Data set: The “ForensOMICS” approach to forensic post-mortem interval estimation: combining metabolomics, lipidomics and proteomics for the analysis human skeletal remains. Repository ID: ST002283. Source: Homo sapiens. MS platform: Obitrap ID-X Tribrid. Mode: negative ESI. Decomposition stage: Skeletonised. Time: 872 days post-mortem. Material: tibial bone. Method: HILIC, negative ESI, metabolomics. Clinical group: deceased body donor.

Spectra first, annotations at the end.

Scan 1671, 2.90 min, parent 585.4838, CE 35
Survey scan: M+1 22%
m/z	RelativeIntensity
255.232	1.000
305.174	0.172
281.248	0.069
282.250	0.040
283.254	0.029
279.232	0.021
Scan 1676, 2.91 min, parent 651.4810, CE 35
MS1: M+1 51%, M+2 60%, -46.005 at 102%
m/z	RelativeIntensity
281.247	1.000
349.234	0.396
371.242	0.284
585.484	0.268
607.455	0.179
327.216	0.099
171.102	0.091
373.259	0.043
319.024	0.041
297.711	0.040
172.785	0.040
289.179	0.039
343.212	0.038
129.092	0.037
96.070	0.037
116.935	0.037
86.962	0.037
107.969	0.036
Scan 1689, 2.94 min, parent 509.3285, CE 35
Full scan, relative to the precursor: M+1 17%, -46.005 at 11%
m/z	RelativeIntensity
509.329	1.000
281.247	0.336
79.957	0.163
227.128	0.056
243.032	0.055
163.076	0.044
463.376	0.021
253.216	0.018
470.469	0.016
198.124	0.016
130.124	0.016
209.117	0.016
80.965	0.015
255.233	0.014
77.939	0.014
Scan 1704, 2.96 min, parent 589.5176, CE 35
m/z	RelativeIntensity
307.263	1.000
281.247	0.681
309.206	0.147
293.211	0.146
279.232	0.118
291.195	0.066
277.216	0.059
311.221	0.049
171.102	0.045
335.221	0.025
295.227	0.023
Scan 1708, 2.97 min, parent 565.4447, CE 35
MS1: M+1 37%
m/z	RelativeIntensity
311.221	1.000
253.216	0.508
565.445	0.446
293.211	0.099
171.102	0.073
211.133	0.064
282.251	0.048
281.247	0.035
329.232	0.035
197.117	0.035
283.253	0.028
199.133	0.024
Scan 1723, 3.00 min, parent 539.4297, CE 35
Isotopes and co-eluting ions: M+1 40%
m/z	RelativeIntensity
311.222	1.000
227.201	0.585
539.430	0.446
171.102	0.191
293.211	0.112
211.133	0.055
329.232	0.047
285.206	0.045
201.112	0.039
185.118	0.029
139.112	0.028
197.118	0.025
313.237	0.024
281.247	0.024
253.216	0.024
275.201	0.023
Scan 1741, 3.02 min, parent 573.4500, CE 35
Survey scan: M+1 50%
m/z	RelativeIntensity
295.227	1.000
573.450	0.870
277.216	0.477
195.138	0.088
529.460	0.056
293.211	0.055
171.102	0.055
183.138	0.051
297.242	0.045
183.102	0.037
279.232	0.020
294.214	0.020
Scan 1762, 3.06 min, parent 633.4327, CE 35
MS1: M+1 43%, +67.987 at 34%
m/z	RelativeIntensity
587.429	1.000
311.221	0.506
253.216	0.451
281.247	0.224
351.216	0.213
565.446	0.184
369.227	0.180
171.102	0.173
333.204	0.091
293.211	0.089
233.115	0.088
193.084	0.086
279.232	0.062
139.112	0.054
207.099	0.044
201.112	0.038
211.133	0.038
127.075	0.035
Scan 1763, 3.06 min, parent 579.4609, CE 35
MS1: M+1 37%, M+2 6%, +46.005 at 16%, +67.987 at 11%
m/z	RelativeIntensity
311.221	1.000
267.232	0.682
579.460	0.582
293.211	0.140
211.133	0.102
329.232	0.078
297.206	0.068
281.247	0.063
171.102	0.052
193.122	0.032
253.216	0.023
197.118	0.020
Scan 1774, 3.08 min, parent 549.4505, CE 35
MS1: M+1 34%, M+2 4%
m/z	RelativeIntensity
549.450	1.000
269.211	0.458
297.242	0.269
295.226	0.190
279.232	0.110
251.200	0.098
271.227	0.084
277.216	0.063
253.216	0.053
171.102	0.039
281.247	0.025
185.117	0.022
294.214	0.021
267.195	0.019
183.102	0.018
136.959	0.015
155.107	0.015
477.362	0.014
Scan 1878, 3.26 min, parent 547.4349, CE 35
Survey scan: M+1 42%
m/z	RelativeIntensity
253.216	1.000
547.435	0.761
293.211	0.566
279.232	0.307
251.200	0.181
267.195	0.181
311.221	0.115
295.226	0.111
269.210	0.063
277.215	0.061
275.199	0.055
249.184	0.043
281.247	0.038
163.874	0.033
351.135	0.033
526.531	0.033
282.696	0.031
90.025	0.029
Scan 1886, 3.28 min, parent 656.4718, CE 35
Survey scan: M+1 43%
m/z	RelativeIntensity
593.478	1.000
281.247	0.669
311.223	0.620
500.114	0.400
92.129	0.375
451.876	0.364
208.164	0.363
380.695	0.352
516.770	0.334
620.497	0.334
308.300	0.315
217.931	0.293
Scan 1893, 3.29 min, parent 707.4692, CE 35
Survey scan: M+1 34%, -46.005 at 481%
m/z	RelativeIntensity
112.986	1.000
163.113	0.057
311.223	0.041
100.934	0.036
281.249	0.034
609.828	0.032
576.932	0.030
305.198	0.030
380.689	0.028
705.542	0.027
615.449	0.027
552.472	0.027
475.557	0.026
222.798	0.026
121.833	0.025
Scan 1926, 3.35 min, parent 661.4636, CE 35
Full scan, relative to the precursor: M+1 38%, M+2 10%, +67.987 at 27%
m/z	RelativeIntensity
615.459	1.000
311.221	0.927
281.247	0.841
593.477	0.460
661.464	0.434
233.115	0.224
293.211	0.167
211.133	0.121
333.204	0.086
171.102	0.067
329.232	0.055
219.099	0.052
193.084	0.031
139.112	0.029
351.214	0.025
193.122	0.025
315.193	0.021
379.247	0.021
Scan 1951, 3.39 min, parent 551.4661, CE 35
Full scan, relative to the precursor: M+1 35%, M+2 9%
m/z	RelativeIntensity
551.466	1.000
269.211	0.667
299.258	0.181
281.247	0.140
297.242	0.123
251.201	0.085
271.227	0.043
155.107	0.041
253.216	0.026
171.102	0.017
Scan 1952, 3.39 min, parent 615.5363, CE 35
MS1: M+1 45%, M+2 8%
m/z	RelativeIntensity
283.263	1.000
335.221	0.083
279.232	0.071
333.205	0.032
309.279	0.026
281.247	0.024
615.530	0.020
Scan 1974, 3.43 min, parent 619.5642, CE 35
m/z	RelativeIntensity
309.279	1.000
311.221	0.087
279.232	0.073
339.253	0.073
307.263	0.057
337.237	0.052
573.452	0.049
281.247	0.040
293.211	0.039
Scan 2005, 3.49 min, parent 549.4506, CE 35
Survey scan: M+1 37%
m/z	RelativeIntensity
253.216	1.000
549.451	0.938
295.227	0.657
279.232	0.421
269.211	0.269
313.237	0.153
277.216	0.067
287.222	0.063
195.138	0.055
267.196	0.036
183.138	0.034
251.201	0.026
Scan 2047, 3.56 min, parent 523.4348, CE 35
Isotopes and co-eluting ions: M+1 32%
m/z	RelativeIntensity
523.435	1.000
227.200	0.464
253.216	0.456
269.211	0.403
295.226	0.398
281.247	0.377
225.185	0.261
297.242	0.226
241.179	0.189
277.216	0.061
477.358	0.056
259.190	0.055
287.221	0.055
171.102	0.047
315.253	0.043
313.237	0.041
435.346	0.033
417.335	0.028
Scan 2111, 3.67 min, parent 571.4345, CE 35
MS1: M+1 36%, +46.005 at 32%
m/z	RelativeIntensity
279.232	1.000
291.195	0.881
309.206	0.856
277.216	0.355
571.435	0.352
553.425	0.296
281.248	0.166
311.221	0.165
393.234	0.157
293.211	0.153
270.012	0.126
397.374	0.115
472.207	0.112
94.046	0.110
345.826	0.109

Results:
1671 (585.4838): Composition C36H66NaO4-; not identified further. Another ion of the same compound would help confirm this.
Assigned peaks: 255.232 = C16H31O2-
1676 (651.4810): Composition C36H66F3O6-; not identified further. Another ion of the same compound would help confirm this. (p = 0.97).
Assigned peaks: 171.102 = C9H15O3- | 607.455 = C34H62F3O5- (C2H4O lost)
1689 (509.3285): Composition C29H49O5S-; not identified further.
Assigned peaks: 80.965 = HO3S- | 163.076 = C10H11O2- | 209.117 = C12H17O3- | 227.128 = C12H19O4- | 243.032 = C10H11O5S- | 253.216 = C16H29O2- | 255.233 = C16H31O2- | 281.247 = C18H33O2- | 509.329 = precursor
1704 (589.5176): Composition C38H69O4-; not identified further.
Assigned peaks: 171.102 = C9H15O3- | 277.216 = C18H29O2- | 279.232 = C18H31O2- | 281.247 = C18H33O2- | 291.195 = C18H27O3- | 293.211 = C18H29O3- | 307.263 = C20H35O2- | 309.206 = C18H29O4- | 311.221 = C18H31O4-
1708 (565.4447): Composition C34H61O6-; not identified further.
Assigned peaks: 171.102 = C9H15O3- | 211.133 = C12H19O3- | 253.216 = C16H29O2- | 293.211 = C18H29O3- | 311.221 = C18H31O4- | 565.445 = precursor
1723 (539.4297): Composition C32H59O6-; not identified further. (p = 0.92).
Assigned peaks: 171.102 = C9H15O3- | 211.133 = C12H19O3- | 227.201 = C14H27O2- | 285.206 = C16H29O4- | 293.211 = C18H29O3- | 311.222 = C18H31O4- | 329.232 = C18H33O5- | 539.430 = precursor
1741 (573.4500): Composition C36H61O5-; not identified further.
Assigned peaks: 171.102 = C9H15O3- | 183.138 = C11H19O2- | 195.138 = C12H19O2- | 277.216 = C18H29O2- | 293.211 = C18H29O3- | 295.227 = C18H31O3- | 297.242 = C18H33O3- | 529.460 = C35H61O3- (CO2 lost) | 573.450 = precursor
1762 (633.4327): Composition C35H62NaO8-; not identified further. Another ion of the same compound would help confirm this.
Assigned peaks: 139.112 = C9H15O- | 171.102 = C9H15O3- | 193.084 = C9H14NaO3- | 207.099 = C10H16NaO3- | 233.115 = C12H18NaO3- | 587.429 = C34H60NaO6- (CH2O2 lost)
1763 (579.4609): Composition C35H63O6-; not identified further. Class: Fatty Acyls. (p = 0.99).
Assigned peaks: 171.102 = C9H15O3- | 211.133 = C12H19O3- | 267.232 = C17H31O2- | 281.247 = C18H33O2- | 293.211 = C18H29O3- | 297.206 = C17H29O4- | 311.221 = C18H31O4- | 329.232 = C18H33O5- | 579.460 = precursor
1774 (549.4505): Composition C34H61O5-; not identified further. (p = 0.99).
Assigned peaks: 171.102 = C9H15O3- | 185.117 = C10H17O3- | 251.200 = C16H27O2- | 253.216 = C16H29O2- | 267.195 = C16H27O3- | 269.211 = C16H29O3- | 271.227 = C16H31O3- | 277.216 = C18H29O2- | 279.232 = C18H31O2- | 281.247 = C18H33O2- | 295.226 = C18H31O3- | 297.242 = C18H33O3- | 549.450 = precursor
1878 (547.4349): Composition C34H59O5-; not identified further. (p = 0.98).
Assigned peaks: 249.184 = C16H25O2- | 251.200 = C16H27O2- | 253.216 = C16H29O2- | 267.195 = C16H27O3- | 269.210 = C16H29O3- | 275.199 = C18H27O2- | 277.215 = C18H29O2- | 279.232 = C18H31O2- | 293.211 = C18H29O3- | 295.226 = C18H31O3- | 311.221 = C18H31O4- | 547.435 = precursor
1886 (656.4718): No annotation.
1893 (707.4692): Composition C38H66F3O8-; not identified further. Another ion of the same compound would help confirm this. (p = 0.98).
Assigned peaks: 112.986 = C2F3O2-
1926 (661.4636): Composition C37H66NaO8-; not identified further. Class: Fatty Acyls. Another ion of the same compound would help confirm this. (p = 0.98).
Assigned peaks: 171.102 = C9H15O3- | 211.133 = C12H19O3- | 219.099 = C11H16NaO3- | 233.115 = C12H18NaO3- | 615.459 = C36H64NaO6- (CH2O2 lost) | 661.464 = precursor
1951 (551.4661): Composition C34H63O5-; not identified further. Class: Fatty Acyls.
Assigned peaks: 155.107 = C9H15O2- | 251.201 = C16H27O2- | 269.211 = C16H29O3- | 271.227 = C16H31O3- | 281.247 = C18H33O2- | 297.242 = C18H33O3- | 299.258 = C18H35O3- | 551.466 = precursor
1952 (615.5363): Likely formula C40H72O4 ([M-H]-, ion C40H71O4-). (p = 0.95).
Structure candidates for C40H72O4 [M-H]-, most likely first: 0.28 9-octadecanoyloxydocosa-10,13,16-trienoic acid, CCCCCC=CCC=CCC=CC(CCCCCCCC(=O)O)OC(=O)CCCCCCCCCCCCCCCCC | 0.72 not listed
Assigned peaks: 279.232 = C18H31O2- | 283.263 = C18H35O2- | 335.221 = C20H31O4- | 615.530 = precursor
1974 (619.5642): Composition C40H75O4-; not identified further.
Assigned peaks: 279.232 = C18H31O2- | 281.247 = C18H33O2- | 307.263 = C20H35O2- | 309.279 = C20H37O2- | 311.221 = C18H31O4- | 337.237 = C20H33O4- | 339.253 = C20H35O4-
2005 (549.4506): Composition C34H61O5-; not identified further. (p = 1.00).
Assigned peaks: 195.138 = C12H19O2- | 253.216 = C16H29O2- | 269.211 = C16H29O3- | 277.216 = C18H29O2- | 279.232 = C18H31O2- | 287.222 = C16H31O4- | 295.227 = C18H31O3- | 313.237 = C18H33O4- | 549.451 = precursor
2047 (523.4348): Likely formula C32H60O5 ([M-H]-, ion C32H59O5-). (p = 0.96).
Structure candidates for C32H60O5 [M-H]-, most likely first: 0.07 CCCCCC=CCC(O)C(CCCCCCCC(=O)O)OC(=O)CCCCCCCCCCCCC (in silico) | 0.93 not listed
Assigned peaks: 171.102 = C9H15O3- | 225.185 = C14H25O2- | 227.200 = C14H27O2- | 241.179 = C14H25O3- | 253.216 = C16H29O2- | 259.190 = C14H27O4- | 269.211 = C16H29O3- | 277.216 = C18H29O2- | 281.247 = C18H33O2- | 287.221 = C16H31O4- | 295.226 = C18H31O3- | 297.242 = C18H33O3- | 313.237 = C18H33O4- | 315.253 = C18H35O4- | 435.346 = C27H47O4- (C5H12O lost) | 523.435 = precursor
2111 (571.4345): Composition C36H59O5-; not identified further.
Assigned peaks: 277.216 = C18H29O2- | 279.232 = C18H31O2- | 281.248 = C18H33O2- | 291.195 = C18H27O3- | 293.211 = C18H29O3- | 309.206 = C18H29O4- | 311.221 = C18H31O4- | 553.425 = C36H57O4- (H2O lost) | 571.435 = precursor
